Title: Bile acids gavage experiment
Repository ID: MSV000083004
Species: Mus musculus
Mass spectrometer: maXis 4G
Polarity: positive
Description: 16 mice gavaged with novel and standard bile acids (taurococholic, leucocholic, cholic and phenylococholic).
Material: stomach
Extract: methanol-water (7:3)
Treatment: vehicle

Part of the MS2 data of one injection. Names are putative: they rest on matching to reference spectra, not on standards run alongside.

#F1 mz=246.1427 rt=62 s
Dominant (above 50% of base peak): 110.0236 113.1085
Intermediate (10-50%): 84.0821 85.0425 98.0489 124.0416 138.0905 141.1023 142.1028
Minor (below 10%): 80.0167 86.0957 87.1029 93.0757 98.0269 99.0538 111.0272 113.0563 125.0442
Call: Ion C10H20N3O4+, likely [M+H]+ of C10H19N3O4; structure open. Likely class: Carboxylic acids and derivatives.
Chance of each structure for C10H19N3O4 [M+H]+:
Asn-Leu, CC(C)CC(NC(=O)C(N)CC(N)=O)C(=O)O: 31%
other: 69%
Assigned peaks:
84.0821 C5H10N+
86.0957 C5H12N+
110.0236 C5H4NO2+
113.1085 C6H13N2+
141.1023 C7H13N2O+

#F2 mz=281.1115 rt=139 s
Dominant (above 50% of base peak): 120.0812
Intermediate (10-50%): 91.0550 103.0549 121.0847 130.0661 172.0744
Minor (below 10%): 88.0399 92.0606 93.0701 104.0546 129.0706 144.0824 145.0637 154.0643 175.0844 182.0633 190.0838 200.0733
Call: [M+H]+ of C13H16N2O5. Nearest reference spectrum Asp-Phe, NC(CC(=O)O)C(O)=NC(Cc1ccccc1)C(=O)O; the fit is partial, so an isomer is as likely. Class: Organic acids and derivatives > Carboxylic acids and derivatives.
Assigned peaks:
88.0399 C3H6NO2+
91.0550 C7H7+
93.0701 C7H9+
103.0549 C8H7+
120.0812 C8H10N+
129.0706 C10H9+
130.0661 C9H8N+

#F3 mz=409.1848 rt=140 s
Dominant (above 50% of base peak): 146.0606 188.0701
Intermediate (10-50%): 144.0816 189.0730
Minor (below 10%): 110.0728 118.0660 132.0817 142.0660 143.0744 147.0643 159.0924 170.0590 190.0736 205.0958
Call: Ion formula C22H25N4O4+; adduct and structure open. Likely class: Indoles and derivatives.
Chance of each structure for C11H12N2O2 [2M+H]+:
Tryptophan, NC(Cc1c[nH]c2ccccc12)C(=O)O: 30%
other: 70%
Assigned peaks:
118.0660 C8H8N+
144.0816 C10H10N+
146.0606 C9H8NO+
159.0924 C10H11N2+

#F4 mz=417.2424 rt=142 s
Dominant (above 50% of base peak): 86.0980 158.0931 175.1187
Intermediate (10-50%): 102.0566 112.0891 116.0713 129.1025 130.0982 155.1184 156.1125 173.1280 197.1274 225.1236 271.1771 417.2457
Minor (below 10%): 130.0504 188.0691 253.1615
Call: Ion C17H33N6O6+, likely [M+H]+ of C17H32N6O6; structure open. Likely class: Polypeptides.
Assigned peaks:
116.0713 C5H10NO2+
129.1025 C6H13N2O+
130.0504 C5H8NO3+
130.0982 C5H12N3O+
155.1184 C8H15N2O+
158.0931 C6H12N3O2+
173.1280 C8H17N2O2+
175.1187 C6H15N4O2+
197.1274 C8H15N5O+•
225.1236 C11H17N2O3+
253.1615 C7H21N6O4+
271.1771 C12H23N4O3+
417.2457 C17H33N6O6+ precursor

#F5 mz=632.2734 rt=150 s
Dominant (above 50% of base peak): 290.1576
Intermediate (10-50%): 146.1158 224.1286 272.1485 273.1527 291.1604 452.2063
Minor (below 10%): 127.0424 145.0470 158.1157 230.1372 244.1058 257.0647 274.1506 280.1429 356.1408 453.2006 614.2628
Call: Formula C28H35F2N9O6 ([M+H]+), rings plus double bonds: 15. No structure assigned.
Assigned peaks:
614.2628 C28H34F2N9O5+ loss of H2O

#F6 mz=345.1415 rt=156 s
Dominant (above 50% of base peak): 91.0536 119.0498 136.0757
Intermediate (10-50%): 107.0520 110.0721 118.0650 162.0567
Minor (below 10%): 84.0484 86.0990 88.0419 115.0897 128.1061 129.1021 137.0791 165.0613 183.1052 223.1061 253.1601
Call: Ion C18H21N2O5+, likely [M+H]+ of C18H20N2O5; structure open. Likely class: Carboxylic acids and derivatives.
Chance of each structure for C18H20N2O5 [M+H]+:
Tyr-Tyr, NC(Cc1ccc(O)cc1)C(=O)NC(Cc1ccc(O)cc1)C(=O)O: 10%
other: 90%
Assigned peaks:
91.0536 C7H7+
118.0650 C8H8N+
119.0498 C8H7O+
129.1021 C6H13N2O+
136.0757 C8H10NO+

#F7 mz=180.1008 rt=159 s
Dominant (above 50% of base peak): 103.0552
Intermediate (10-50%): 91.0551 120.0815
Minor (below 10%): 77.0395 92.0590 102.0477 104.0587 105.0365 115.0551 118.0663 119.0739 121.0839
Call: Ion C10H14NO2+, likely [M+H]+ of C10H13NO2; structure open.
Chance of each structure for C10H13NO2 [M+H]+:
Methyl l-phenylalaninate, COC(=O)C(N)Cc1ccccc1: 23%
N-(2-hydroxy-2-phenylethyl)acetamide, CC(=O)NCC(O)c1ccccc1: 3%
other: 74%
Assigned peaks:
77.0395 C6H5+
91.0551 C7H7+ loss of C3H7NO2
103.0552 C8H7+ loss of C2H7NO2
118.0663 C8H8N+ loss of C2H6O2
120.0815 C8H10N+ loss of C2H4O2

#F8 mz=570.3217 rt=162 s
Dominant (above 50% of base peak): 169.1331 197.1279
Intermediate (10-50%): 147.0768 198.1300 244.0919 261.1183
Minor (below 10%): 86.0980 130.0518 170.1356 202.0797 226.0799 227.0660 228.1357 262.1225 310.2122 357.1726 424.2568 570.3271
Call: Ion C25H44N7O8+, likely [M+H]+ of C25H43N7O8; structure open. Likely class: Polypeptides.
Assigned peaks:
147.0768 C5H11N2O3+
169.1331 C9H17N2O+
227.0660 C9H11N2O5+
228.1357 C10H18N3O3+
310.2122 C16H28N3O3+
357.1726 C10H25N6O8+
424.2568 C20H34N5O5+
570.3271 C25H44N7O8+ precursor

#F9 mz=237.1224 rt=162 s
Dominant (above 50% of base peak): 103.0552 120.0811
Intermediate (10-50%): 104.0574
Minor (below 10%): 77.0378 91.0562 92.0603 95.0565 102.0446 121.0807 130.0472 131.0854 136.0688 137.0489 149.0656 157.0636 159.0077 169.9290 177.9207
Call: Ion C12H17N2O3+, likely [M+H]+ of C12H16N2O3; structure open. Likely class: Carboxylic acids and derivatives.
Assigned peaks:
77.0378 C6H5+
103.0552 C8H7+
120.0811 C8H10N+
131.0854 C10H11+

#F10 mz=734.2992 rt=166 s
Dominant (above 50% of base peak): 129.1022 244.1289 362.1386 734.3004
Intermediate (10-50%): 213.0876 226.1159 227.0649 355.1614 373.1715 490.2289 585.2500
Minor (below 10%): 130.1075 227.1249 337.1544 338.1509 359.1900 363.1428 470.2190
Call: Ion C29H48N7O13S+, likely [M+H]+ of C29H47N7O13S; structure open.
Assigned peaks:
129.1022 C6H13N2O+
226.1159 C5H16N5O5+
227.0649 C13H11N2S+
244.1289 C10H18N3O4+
734.3004 C29H48N7O13S+ precursor

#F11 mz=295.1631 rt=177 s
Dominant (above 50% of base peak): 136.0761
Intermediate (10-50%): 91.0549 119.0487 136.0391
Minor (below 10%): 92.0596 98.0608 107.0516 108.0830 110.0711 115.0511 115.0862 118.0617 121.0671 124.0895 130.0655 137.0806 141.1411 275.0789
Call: [M+H]+ of C15H22N2O4: H-Tyr-Leu-OH, CC(C)CC(NC(=O)C(N)Cc1ccc(O)cc1)C(=O)O, or an isomer much like it. Likely class: Carboxylic acids and derivatives.
Chance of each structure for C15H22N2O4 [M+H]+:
H-Tyr-Leu-OH, CC(C)CC(NC(=O)C(N)Cc1ccc(O)cc1)C(=O)O: 39%
H-Tyr-Ile-OH, CCC(C)C(NC(=O)C(N)Cc1ccc(O)cc1)C(=O)O: 9%
other: 52%
Assigned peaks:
91.0549 C7H7+
98.0608 C5H8NO+
115.0511 C4H7N2O2+
115.0862 C5H11N2O+
119.0487 C8H7O+
130.0655 C9H8N+
136.0391 C7H6NO2+
136.0761 C8H10NO+

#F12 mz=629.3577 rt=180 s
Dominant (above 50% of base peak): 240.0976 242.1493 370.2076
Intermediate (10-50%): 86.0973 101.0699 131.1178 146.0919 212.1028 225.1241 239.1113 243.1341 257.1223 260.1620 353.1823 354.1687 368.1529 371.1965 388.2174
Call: Ion C27H49N8O9+, likely [M+H]+ of C27H48N8O9; structure open. Likely class: Polypeptides.
Assigned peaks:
86.0973 C5H12N+
131.1178 C6H15N2O+
212.1028 C9H14N3O3+
225.1241 C11H17N2O3+
240.0976 C10H14N3O4+
243.1341 C11H19N2O4+
368.1529 C10H22N7O8+
371.1965 C18H29NO7+•
388.2174 C11H30N7O8+
